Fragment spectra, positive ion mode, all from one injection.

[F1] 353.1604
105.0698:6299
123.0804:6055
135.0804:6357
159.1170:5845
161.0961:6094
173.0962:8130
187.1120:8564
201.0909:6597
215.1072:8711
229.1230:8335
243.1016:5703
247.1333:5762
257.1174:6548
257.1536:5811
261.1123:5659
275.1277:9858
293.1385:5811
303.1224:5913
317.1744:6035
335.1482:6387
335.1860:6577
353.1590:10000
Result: Peaks explained: 275.1277 C16H19O4+, 229.1230 C15H17O2+, 215.1072 C14H15O2+, 187.1120 C13H15O+. Likely formula C18H24O7 ([M+H]+, ion C18H25O7+). It comes off at 424 s.

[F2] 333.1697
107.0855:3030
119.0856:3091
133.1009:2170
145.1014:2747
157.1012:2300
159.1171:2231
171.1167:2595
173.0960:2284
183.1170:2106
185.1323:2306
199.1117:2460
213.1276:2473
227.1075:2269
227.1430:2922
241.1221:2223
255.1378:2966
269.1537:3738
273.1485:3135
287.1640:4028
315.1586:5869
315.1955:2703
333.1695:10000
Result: The ion is C19H25O5+. It comes off at 442 s.

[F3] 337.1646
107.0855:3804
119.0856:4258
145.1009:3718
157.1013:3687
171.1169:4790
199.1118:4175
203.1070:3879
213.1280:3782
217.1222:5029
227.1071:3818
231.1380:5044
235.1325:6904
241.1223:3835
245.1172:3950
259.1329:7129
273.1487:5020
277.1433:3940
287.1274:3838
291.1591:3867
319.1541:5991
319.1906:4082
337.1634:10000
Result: The ion is C18H25O6+. It comes off at 441 s.

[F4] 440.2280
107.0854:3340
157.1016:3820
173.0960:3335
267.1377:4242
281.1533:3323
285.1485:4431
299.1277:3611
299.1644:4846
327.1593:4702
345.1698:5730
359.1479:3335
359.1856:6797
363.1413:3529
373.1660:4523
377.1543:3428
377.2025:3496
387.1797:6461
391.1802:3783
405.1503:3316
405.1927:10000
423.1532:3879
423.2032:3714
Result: Assigned ions: 405.1927 C22H29O7+, 387.1797 C22H27O6+, 359.1856 C21H27O5+. The ion is C22H34NO8+. It comes off at 429 s.

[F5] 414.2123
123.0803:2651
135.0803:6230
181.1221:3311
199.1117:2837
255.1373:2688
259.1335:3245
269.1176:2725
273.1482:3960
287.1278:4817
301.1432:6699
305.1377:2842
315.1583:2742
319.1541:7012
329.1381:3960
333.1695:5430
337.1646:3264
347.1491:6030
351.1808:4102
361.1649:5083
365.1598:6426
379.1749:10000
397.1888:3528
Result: Fragments: 379.1749 C20H27O7+, 319.1541 C18H23O5+. Likely formula C20H28O8 ([M+NH4]+, ion C20H32NO8+). It comes off at 443 s.

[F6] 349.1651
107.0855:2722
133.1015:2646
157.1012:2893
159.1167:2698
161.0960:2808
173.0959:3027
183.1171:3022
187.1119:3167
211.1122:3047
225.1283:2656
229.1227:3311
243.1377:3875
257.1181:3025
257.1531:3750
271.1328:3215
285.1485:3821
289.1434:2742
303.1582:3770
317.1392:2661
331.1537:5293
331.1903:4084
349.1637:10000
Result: The ion is C19H25O6+. It comes off at 434 s.

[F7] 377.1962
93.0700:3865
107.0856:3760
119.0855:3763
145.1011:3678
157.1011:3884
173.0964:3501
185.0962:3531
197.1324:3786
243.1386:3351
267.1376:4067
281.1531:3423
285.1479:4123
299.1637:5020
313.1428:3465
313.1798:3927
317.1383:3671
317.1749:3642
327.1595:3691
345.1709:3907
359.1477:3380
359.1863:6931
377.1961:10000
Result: Likely formula C21H28O6 ([M+H]+, ion C21H29O6+). It comes off at 441 s.

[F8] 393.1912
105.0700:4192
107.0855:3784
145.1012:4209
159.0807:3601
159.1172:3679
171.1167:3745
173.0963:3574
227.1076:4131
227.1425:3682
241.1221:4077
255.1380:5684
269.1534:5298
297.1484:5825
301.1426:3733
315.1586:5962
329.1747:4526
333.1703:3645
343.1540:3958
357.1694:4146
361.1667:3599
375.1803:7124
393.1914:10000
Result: Fragments: 375.1803 C21H27O6+, 315.1586 C19H23O4+, 297.1484 C19H21O3+. The ion is C21H29O7+. It comes off at 427 s.

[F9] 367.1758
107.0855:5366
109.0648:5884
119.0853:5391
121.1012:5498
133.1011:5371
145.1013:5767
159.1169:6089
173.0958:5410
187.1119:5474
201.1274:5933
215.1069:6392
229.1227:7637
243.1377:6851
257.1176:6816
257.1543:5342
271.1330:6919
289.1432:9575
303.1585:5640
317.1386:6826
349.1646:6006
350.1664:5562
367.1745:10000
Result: The ion is C19H27O7+. It comes off at 437 s.

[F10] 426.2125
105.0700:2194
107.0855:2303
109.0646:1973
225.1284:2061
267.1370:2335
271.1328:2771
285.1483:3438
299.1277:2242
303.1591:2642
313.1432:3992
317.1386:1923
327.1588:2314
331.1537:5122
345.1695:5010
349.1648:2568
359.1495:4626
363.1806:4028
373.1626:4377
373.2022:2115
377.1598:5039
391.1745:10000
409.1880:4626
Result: Fragment formulas: 391.1745 C21H27O7+, 331.1537 C19H23O5+. Likely formula C21H28O8 ([M+NH4]+, ion C21H32NO8+). It comes off at 425 s.

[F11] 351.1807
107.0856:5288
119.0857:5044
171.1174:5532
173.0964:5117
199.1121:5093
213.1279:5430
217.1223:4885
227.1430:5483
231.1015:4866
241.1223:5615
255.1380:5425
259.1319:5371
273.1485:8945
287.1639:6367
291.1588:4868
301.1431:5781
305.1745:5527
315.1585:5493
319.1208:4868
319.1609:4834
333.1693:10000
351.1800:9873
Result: The ion is C19H27O6+. It comes off at 438 s.

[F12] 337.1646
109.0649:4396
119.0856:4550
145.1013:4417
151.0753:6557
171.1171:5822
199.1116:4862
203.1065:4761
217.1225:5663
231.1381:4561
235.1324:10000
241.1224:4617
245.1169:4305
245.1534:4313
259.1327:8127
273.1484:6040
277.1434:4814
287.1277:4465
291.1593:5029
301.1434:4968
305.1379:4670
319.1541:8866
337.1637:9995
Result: The ion is C18H25O6+. It comes off at 428 s.

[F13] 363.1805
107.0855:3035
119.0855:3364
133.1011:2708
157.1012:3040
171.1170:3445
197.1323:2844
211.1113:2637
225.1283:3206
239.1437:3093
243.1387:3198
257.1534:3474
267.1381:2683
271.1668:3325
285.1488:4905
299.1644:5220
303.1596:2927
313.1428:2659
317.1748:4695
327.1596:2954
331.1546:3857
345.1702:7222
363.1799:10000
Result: Fragment formulas: 345.1702 C20H25O5+, 299.1644 C19H23O3+, 285.1488 C18H21O3+. The ion is C20H27O6+. It comes off at 439 s.

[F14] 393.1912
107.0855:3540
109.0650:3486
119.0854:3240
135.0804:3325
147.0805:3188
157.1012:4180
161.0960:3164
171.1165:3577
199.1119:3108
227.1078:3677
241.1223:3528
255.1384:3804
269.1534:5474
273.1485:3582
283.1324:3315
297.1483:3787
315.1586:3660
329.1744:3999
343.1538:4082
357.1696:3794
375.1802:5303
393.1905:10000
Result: Peaks explained: 375.1802 C21H27O6+, 343.1538 C20H23O5+, 329.1744 C20H25O4+, 269.1534 C18H21O2+, 255.1384 C17H19O2+, 157.1012 C12H13+. Likely formula C21H28O7 ([M+H]+, ion C21H29O7+). Likely class: Prenol lipids. It comes off at 440 s.

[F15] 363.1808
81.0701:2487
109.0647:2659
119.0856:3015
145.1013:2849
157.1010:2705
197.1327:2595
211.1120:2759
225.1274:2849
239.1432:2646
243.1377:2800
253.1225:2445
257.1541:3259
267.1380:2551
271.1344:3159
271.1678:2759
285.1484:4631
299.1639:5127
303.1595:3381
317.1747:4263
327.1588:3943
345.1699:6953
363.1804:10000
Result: The ion is C20H27O6+. It comes off at 427 s.

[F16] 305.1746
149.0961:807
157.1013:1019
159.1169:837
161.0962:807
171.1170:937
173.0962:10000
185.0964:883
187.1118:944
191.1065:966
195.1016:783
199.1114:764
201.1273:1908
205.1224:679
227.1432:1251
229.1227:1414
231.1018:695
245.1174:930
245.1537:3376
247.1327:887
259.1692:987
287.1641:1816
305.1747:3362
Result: The ion is C18H25O4+. It comes off at 443 s.

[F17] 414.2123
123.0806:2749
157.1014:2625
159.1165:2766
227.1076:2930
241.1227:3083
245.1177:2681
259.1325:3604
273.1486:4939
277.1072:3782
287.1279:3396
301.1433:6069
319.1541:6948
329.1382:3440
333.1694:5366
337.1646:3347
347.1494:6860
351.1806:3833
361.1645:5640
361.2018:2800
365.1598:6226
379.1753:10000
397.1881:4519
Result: Assigned ions: 379.1753 C20H27O7+, 319.1541 C18H23O5+. Likely formula C20H28O8 ([M+NH4]+, ion C20H32NO8+). It comes off at 436 s.

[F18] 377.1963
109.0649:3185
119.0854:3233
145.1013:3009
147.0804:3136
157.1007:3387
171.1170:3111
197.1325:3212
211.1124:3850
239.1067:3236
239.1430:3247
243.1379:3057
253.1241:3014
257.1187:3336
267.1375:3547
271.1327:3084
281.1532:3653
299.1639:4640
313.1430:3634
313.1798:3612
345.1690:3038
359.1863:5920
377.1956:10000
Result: Main product ions: 359.1863 C21H27O5+, 299.1639 C19H23O3+, 281.1532 C19H21O2+, 211.1124 C15H15O+. The ion is C21H29O6+. It comes off at 435 s.

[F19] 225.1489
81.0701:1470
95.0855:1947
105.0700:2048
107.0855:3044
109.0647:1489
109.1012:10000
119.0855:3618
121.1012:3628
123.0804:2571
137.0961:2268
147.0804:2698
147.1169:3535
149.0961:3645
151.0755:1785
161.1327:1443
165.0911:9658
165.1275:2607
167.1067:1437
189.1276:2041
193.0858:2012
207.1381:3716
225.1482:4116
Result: Main product ions: 165.0911 C10H13O2+, 109.1012 C8H13+. Likely formula C13H20O3 ([M+H]+, ion C13H21O3+). It comes off at 427 s.

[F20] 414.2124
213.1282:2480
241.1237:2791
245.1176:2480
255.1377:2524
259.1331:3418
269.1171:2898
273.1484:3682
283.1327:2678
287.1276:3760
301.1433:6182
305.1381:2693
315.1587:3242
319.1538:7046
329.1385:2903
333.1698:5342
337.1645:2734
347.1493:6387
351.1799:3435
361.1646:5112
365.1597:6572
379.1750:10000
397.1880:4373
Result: Likely formula C20H28O8 ([M+NH4]+, ion C20H32NO8+). It comes off at 430 s.

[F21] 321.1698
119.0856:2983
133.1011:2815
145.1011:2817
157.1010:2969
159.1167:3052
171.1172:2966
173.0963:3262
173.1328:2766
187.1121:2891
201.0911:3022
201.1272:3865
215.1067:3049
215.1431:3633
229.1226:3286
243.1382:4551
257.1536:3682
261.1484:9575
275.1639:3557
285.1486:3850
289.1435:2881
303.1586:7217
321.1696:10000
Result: Assigned ions: 303.1586 C18H23O4+, 261.1484 C16H21O3+, 243.1382 C16H19O2+, 201.1272 C14H17O+. The ion is C18H25O5+. It comes off at 438 s.

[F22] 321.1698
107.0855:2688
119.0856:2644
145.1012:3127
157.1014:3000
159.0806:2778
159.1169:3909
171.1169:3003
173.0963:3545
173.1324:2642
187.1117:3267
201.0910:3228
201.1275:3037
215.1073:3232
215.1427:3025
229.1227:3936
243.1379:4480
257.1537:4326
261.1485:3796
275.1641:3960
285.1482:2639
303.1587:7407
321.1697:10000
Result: Fragment formulas: 303.1587 C18H23O4+, 243.1379 C16H19O2+. The ion is C18H25O5+. It comes off at 427 s.

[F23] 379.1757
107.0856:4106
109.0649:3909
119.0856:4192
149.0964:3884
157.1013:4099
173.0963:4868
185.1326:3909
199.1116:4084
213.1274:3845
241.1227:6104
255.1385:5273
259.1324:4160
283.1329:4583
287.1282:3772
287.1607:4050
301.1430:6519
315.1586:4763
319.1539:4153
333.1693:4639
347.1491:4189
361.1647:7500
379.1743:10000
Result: Fragments: 361.1647 C20H25O6+, 315.1586 C19H23O4+, 301.1430 C18H21O4+, 255.1385 C17H19O2+, 241.1227 C16H17O2+, 173.0963 C12H13O+. The ion is C20H27O7+. It comes off at 437 s.

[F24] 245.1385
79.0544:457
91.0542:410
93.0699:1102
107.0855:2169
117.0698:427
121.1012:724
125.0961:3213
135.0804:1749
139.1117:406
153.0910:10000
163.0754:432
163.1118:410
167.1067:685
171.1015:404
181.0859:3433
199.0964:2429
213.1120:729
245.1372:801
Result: Main product ions: 199.0964 C10H15O4+, 181.0859 C10H13O3+, 153.0910 C9H13O2+, 125.0961 C8H13O+. The ion is C12H21O5+. It comes off at 433 s.

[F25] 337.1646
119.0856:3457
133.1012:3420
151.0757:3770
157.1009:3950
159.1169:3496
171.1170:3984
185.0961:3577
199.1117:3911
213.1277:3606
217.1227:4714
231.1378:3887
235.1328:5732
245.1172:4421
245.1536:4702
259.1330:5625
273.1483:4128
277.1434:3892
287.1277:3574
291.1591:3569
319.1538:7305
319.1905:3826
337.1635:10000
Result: Assigned ions: 319.1538 C18H23O5+, 259.1330 C16H19O3+, 245.1536 C16H21O2+, 245.1172 C15H17O3+, 235.1328 C14H19O3+, 217.1227 C14H17O2+. The ion is C18H25O6+. It comes off at 435 s.

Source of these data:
Source given for the study: environmental samples
Instrument: Q Exactive
Sample: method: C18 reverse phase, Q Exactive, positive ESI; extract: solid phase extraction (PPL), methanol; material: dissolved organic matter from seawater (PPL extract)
Project: Lab ETNP 2017 and 2018
MassIVE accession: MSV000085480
